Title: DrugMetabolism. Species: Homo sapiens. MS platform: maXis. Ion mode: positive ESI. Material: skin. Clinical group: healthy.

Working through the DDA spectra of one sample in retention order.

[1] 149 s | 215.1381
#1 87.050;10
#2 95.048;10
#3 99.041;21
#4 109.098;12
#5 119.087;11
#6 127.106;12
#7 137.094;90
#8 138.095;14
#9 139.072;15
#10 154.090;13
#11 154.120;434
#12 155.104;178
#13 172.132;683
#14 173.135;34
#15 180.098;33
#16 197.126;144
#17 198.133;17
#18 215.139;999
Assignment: Ion C10H19N2O3+, likely [M+H]+ of C10H18N2O3; structure open.
Annotated peaks: 215.139 C10H19N2O3+ precursor | 197.126 C10H17N2O2+ (H2O lost) | 172.132 C9H18NO2+ (HNCO lost) | 155.104 C9H15O2+ (CH4N2O lost) | 154.120 C9H16NO+ (CH3NO2 lost) | 137.094 C9H13O+ (CH6N2O2 lost)
Candidates for C10H18N2O3 [M+H]+, with the chance of each: Dethiobiotin, CC1NC(=O)NC1CCCCCC(=O)O 0.39 | 2-[1-[(carbamoylamino)methyl]cyclohexyl]acetic acid, NC(=O)NCC1(CC(=O)O)CCCCC1 0.16 | not listed 0.45

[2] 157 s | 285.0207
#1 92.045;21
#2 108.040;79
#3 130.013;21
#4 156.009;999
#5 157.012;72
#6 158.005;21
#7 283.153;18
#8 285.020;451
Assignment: Best structure, with high confidence: Sulfachloropyridazine, Nc1ccc(S(=O)(=O)Nc2ccc(Cl)nn2)cc1 (C10H9ClN4O2S, [M+H]+). Likely class: Benzene and substituted derivatives.
Candidates for C10H9ClN4O2S [M+H]+, with the chance of each: Sulfachloropyridazine, Nc1ccc(S(=O)(=O)Nc2ccc(Cl)nn2)cc1 0.91 | Sulfaclozine, Nc1ccc(S(=O)(=O)Nc2cncc(Cl)n2)cc1 0.04 | not listed 0.05

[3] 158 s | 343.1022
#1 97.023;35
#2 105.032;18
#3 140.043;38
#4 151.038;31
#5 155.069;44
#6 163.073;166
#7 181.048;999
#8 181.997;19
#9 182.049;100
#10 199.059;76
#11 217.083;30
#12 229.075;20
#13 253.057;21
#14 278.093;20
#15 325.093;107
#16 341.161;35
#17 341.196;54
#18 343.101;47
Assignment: Ion formula C15H19O9+; adduct and structure open.
Annotated peaks: 343.101 C15H19O9+ precursor | 325.093 C15H17O8+ (H2O lost) | 199.059 C9H11O5+ | 181.048 C9H9O4+ | 163.073 C10H11O2+ | 155.069 C8H11O3+

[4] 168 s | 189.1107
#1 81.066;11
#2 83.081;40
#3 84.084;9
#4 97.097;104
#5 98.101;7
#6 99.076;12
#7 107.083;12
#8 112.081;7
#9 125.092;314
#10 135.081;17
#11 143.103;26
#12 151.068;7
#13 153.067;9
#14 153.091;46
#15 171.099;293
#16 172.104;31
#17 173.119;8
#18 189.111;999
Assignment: [M+H]+ of Azelaic acid (C9H16O4); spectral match. O=C(O)CCCCCCCC(=O)O In shorthand, FA 9:1;O2. Regioisomers cannot be ruled out by MS2. (Lipids and lipid-like molecules > Fatty Acyls).
Annotated peaks: 189.111 C9H17O4+ precursor | 171.099 C9H15O3+ (H2O lost) | 153.091 C9H13O2+ (2 H2O lost) | 135.081 C9H11O+ (3 H2O lost)

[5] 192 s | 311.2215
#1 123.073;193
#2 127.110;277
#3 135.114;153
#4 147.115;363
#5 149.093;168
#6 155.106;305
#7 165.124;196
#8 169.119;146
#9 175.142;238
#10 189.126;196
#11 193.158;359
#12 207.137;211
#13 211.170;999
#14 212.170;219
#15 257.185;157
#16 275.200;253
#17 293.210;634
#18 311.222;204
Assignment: Ion formula C18H31O4+; adduct and structure open.
Annotated peaks: 311.222 C18H31O4+ precursor | 293.210 C18H29O3+ (H2O lost) | 275.200 C18H27O2+ (2 H2O lost) | 211.170 C13H23O2+ | 207.137 C13H19O2+ | 193.158 C13H21O+ | 155.106 C9H15O2+ | 147.115 C11H15+ | 127.110 C8H15O+

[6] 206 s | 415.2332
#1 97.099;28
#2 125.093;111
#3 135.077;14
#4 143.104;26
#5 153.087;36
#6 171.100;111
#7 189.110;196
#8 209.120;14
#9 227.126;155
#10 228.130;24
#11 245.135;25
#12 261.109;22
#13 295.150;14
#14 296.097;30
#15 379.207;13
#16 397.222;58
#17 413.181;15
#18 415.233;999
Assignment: Ion formula C21H35O8+; adduct and structure open.
Annotated peaks: 415.233 C21H35O8+ precursor | 397.222 C21H33O7+ (H2O lost) | 379.207 C21H31O6+ (2 H2O lost) | 295.150 C16H23O5+ | 245.135 C12H21O5+ | 227.126 C12H19O4+ | 189.110 C9H17O4+ | 171.100 C9H15O3+

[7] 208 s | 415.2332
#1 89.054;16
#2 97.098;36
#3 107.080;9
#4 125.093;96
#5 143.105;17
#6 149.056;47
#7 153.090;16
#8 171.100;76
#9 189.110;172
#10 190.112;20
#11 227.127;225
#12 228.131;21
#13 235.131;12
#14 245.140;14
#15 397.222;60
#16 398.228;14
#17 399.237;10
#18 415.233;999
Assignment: Ion formula C21H35O8+; adduct and structure open.
Annotated peaks: 415.233 C21H35O8+ precursor | 397.222 C21H33O7+ (H2O lost) | 235.131 C14H19O3+ | 227.127 C12H19O4+ | 189.110 C9H17O4+ | 171.100 C9H15O3+ | 153.090 C9H13O2+ | 143.105 C8H15O2+

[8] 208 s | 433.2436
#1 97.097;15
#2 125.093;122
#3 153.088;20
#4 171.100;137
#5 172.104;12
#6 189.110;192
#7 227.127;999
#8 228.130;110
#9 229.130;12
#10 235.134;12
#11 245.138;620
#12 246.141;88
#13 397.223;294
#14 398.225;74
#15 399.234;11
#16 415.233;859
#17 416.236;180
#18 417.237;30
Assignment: Tentative composition C21H37O9+.
Annotated peaks: 415.233 C21H35O8+ (H2O lost) | 397.223 C21H33O7+ (2 H2O lost) | 245.138 C12H21O5+ | 227.127 C12H19O4+ | 189.110 C9H17O4+ | 171.100 C9H15O3+

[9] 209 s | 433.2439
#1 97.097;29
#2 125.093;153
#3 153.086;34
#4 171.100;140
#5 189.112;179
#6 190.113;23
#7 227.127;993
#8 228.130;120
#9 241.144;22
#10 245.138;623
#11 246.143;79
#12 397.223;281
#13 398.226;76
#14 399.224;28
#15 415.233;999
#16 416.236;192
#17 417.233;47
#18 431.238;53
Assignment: Tentative composition C21H37O9+.
Annotated peaks: 415.233 C21H35O8+ (H2O lost) | 397.223 C21H33O7+ (2 H2O lost) | 245.138 C12H21O5+ | 227.127 C12H19O4+ | 189.112 C9H17O4+ | 171.100 C9H15O3+

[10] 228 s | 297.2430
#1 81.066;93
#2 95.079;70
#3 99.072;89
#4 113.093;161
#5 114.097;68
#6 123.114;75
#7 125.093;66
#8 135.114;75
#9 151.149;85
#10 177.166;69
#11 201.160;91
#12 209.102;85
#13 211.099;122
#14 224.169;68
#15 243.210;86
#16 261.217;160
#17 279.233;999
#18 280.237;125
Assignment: Ion formula C18H33O3+; adduct and structure open.
Annotated peaks: 279.233 C18H31O2+ (H2O lost) | 243.210 C18H27+ (3 H2O lost) | 151.149 C11H19+

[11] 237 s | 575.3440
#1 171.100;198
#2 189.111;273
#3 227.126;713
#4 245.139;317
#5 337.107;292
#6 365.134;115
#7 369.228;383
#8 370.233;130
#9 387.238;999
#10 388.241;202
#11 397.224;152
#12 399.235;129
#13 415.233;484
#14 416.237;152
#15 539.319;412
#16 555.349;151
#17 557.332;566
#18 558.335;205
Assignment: Ion C29H51O11+, likely [M+H]+ of C29H50O11; structure open. Likely class: Glycerolipids.
Annotated peaks: 557.332 C29H49O10+ (H2O lost) | 539.319 C29H47O9+ (2 H2O lost) | 415.233 C21H35O8+ | 399.235 C21H35O7+ | 397.224 C21H33O7+ | 387.238 C20H35O7+ | 369.228 C20H33O6+ | 245.139 C12H21O5+ | 227.126 C12H19O4+ | 189.111 C9H17O4+ | 171.100 C9H15O3+

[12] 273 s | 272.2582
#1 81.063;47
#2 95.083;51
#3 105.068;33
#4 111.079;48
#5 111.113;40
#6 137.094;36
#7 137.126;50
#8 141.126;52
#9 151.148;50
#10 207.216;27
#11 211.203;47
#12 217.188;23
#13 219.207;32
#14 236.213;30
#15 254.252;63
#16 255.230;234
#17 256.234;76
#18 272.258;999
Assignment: Ion formula C16H34NO2+; adduct and structure open.
Annotated peaks: 272.258 C16H34NO2+ precursor | 255.230 C16H31O2+ (NH3 lost) | 211.203 C14H27O+ (C2H7NO lost) | 141.126 C9H17O+ | 137.094 C9H13O+ | 111.079 C7H11O+ | 105.068 C8H9+

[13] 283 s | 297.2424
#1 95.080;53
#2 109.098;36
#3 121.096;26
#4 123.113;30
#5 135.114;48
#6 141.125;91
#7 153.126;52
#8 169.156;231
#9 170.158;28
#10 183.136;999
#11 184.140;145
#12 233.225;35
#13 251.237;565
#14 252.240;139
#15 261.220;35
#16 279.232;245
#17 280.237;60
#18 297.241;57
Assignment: Ion C18H33O3+, likely [M+H]+ of C18H32O3; structure open.
Annotated peaks: 297.241 C18H33O3+ precursor | 279.232 C18H31O2+ (H2O lost) | 251.237 C17H31O+ (CH2O2 lost) | 183.136 C11H19O2+ | 169.156 C11H21O+ | 153.126 C10H17O+

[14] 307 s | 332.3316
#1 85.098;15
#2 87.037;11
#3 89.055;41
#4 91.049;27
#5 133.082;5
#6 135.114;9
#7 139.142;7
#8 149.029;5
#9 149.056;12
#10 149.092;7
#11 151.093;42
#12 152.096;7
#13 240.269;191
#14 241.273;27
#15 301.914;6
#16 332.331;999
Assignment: Benzyl-dimethyl-tetradecylammonium, CCCCCCCCCCCCCC[N+](C)(C)Cc1ccccc1 or a close isomer (C23H42N, [M]+). Likely class: Benzene and substituted derivatives.
Annotated peaks: 332.331 C23H42N+ precursor | 240.269 C16H34N+ (C7H8 lost)
Candidates for C23H42N [M]+, with the chance of each: Benzyl-dimethyl-tetradecylammonium, CCCCCCCCCCCCCC[N+](C)(C)Cc1ccccc1 0.93 | not listed 0.07

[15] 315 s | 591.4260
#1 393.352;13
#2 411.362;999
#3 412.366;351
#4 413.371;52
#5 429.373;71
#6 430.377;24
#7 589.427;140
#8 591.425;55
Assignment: Ion C35H59O7+, likely [M+H]+ of C35H58O7; structure open.
Annotated peaks: 591.425 C35H59O7+ precursor | 429.373 C29H49O2+ | 411.362 C29H47O+
Candidates for C35H58O7 [M+H]+, with the chance of each: CCC(CCC(C)C1CCC2C3C(=O)C=C4CC(OC5OC(CO)C(O)C(O)C5O)CCC4(C)C3CCC12C)C(C)C 0.47 | not listed 0.53

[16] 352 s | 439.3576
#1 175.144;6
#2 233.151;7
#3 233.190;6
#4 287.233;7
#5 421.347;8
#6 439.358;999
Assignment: Ion formula C30H47O2+; adduct and structure open.
Annotated peaks: 439.358 C30H47O2+ precursor | 421.347 C30H45O+ (H2O lost) | 287.233 C20H31O+ | 233.190 C16H25O+ | 233.151 C15H21O2+

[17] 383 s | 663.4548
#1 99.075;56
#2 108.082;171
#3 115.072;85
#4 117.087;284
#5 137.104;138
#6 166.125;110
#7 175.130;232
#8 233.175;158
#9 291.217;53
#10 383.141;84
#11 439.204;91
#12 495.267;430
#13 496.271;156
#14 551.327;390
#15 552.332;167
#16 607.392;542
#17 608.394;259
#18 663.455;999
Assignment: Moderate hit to Tris(2,4-di-tert-butylphenyl)phosphate, CC(C)(C)c1ccc(OP(=O)(Oc2ccc(C(C)(C)C)cc2C(C)(C)C)Oc2ccc(C(C)(C)C)cc2C(C)(C)C)c(C(C)(C)C)c1; C42H63O4P as [M+H]+. The formula is firmer than the structure. Compound class: Organic acids and derivatives > Organic phosphoric acids and derivatives.
Annotated peaks: 663.455 C42H64O4P+ precursor | 607.392 C38H56O4P+ (C4H8 lost) | 551.327 C34H48O4P+ | 495.267 C30H40O4P+ | 439.204 C26H32O4P+ | 383.141 C22H24O4P+

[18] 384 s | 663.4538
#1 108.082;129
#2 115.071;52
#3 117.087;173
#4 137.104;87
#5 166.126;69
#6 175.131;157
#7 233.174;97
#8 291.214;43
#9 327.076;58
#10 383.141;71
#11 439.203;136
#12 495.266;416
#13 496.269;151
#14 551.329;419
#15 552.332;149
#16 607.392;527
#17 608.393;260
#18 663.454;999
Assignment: Level 3: C42H63O4P | [M+H]+ | Tris(2,4-di-tert-butylphenyl)phosphate or isomer | CC(C)(C)c1ccc(OP(=O)(Oc2ccc(C(C)(C)C)cc2C(C)(C)C)Oc2ccc(C(C)(C)C)cc2C(C)(C)C)c(C(C)(C)C)c1. Belongs to Organic phosphoric acids and derivatives.
Annotated peaks: 663.454 C42H64O4P+ precursor | 607.392 C38H56O4P+ (C4H8 lost) | 551.329 C34H48O4P+ | 495.266 C30H40O4P+ | 439.203 C26H32O4P+ | 383.141 C22H24O4P+

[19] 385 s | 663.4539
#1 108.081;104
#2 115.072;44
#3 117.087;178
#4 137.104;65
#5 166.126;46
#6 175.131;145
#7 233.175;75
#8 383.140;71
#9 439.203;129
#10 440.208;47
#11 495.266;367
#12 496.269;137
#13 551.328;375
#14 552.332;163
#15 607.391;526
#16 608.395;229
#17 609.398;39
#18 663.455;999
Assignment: [M+H]+ of C42H63O4P. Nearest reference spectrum Tris(2,4-di-tert-butylphenyl)phosphate, CC(C)(C)c1ccc(OP(=O)(Oc2ccc(C(C)(C)C)cc2C(C)(C)C)Oc2ccc(C(C)(C)C)cc2C(C)(C)C)c(C(C)(C)C)c1; the fit is partial, so an isomer is as likely. Class: Organic phosphoric acids and derivatives.
Annotated peaks: 663.455 C42H64O4P+ precursor | 607.391 C38H56O4P+ (C4H8 lost) | 551.328 C34H48O4P+ | 495.266 C30H40O4P+ | 439.203 C26H32O4P+ | 383.140 C22H24O4P+

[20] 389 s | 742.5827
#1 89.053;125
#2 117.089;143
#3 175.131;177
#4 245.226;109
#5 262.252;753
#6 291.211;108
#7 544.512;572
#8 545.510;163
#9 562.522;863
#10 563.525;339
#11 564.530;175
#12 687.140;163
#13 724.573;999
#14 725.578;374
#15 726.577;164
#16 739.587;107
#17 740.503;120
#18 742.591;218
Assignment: Ion C42H80NO9+, likely [M+H]+ of C42H79NO9; structure open. Likely class: Sphingolipids.
Annotated peaks: 724.573 C42H78NO8+ (H2O lost) | 564.530 C36H70NO3+ | 562.522 C36H68NO3+ | 291.211 C22H27+ | 262.252 C18H32N+ | 245.226 C18H29+ | 175.131 C9H19O3+

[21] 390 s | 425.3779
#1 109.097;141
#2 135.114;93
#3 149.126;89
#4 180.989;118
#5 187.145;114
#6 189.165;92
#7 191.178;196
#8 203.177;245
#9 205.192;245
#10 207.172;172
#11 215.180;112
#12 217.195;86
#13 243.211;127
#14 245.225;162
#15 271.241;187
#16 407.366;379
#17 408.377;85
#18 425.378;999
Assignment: Ion formula C30H49O+; adduct and structure open.
Annotated peaks: 425.378 C30H49O+ precursor | 407.366 C30H47+ (H2O lost) | 271.241 C20H31+ | 245.225 C18H29+ | 243.211 C18H27+ | 217.195 C16H25+ | 215.180 C16H23+ | 207.172 C14H23O+ | 205.192 C15H25+ | 203.177 C15H23+ | 191.178 C14H23+ | 187.145 C14H19+
Candidates, with the chance of each: Protopanaxadiol, CC(C)=CCCC(C)(O)C1CCC2(C)C1C(O)CC1C3(C)CCC(O)C(C)(C)C3CCC12C as [M+H-2H2O]+ 0.17 | CC1(C)CCC2(C)CCC3(C)C(=CC=C4C5(C)CCC(O)C(C)(C)C5CCC43C)C2C1 as [M+H]+ 0.12 | CC1CCC2(C)CCC3(C)C(=CC=C4C5(C)CC(O)CC(C)(C)C5CCC43C)C2C1C as [M+H]+ 0.07 | not listed 0.64

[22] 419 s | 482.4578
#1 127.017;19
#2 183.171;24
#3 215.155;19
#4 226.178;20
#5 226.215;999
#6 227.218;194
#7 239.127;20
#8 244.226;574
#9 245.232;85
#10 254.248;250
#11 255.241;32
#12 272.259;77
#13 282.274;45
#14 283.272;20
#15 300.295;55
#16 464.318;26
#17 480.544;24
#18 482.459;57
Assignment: Ion C30H60NO3+, likely [M+H]+ of C30H59NO3; structure open. Likely class: Fatty Acyls.
Annotated peaks: 482.459 C30H60NO3+ precursor | 272.259 C16H34NO2+ | 254.248 C16H32NO+ | 244.226 C14H30NO2+ | 226.215 C14H28NO+
Candidates for C30H59NO3 [M+H]+, with the chance of each: CCCCCCCCCCCCCCCC(=O)OCCNC(=O)CCCCCCCCCCC (in silico) 0.16 | not listed 0.84

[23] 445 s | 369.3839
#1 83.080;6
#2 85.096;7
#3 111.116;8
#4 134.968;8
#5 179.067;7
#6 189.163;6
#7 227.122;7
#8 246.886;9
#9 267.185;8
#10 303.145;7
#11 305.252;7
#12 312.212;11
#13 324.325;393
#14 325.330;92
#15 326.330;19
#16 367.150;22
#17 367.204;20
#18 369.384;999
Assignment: Ion C23H49N2O+, likely [M+H]+ of C23H48N2O; structure open. Likely class: Fatty Acyls.
Annotated peaks: 369.384 C23H49N2O+ precursor | 324.325 C21H42NO+ (C2H7N lost)
Candidates for C23H48N2O [M+H]+, with the chance of each: Stearamidopropyl dimethylamine, CCCCCCCCCCCCCCCCCC(=O)NCCCN(C)C 0.54 | not listed 0.46

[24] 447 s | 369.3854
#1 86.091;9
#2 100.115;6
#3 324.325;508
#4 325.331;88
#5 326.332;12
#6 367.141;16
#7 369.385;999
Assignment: Ion C23H49N2O+, likely [M+H]+ of C23H48N2O; structure open. Likely class: Fatty Acyls.
Annotated peaks: 369.385 C23H49N2O+ precursor | 324.325 C21H42NO+ (C2H7N lost)
Candidates for C23H48N2O [M+H]+, with the chance of each: Stearamidopropyl dimethylamine, CCCCCCCCCCCCCCCCCC(=O)NCCCN(C)C 0.56 | not listed 0.44

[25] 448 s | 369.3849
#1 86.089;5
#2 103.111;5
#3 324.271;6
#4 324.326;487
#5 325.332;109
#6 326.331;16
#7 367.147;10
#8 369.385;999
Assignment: Ion C23H49N2O+, likely [M+H]+ of C23H48N2O; structure open. Likely class: Fatty Acyls.
Annotated peaks: 369.385 C23H49N2O+ precursor | 324.326 C21H42NO+ (C2H7N lost)
Candidates for C23H48N2O [M+H]+, with the chance of each: Stearamidopropyl dimethylamine, CCCCCCCCCCCCCCCCCC(=O)NCCCN(C)C 0.56 | not listed 0.44
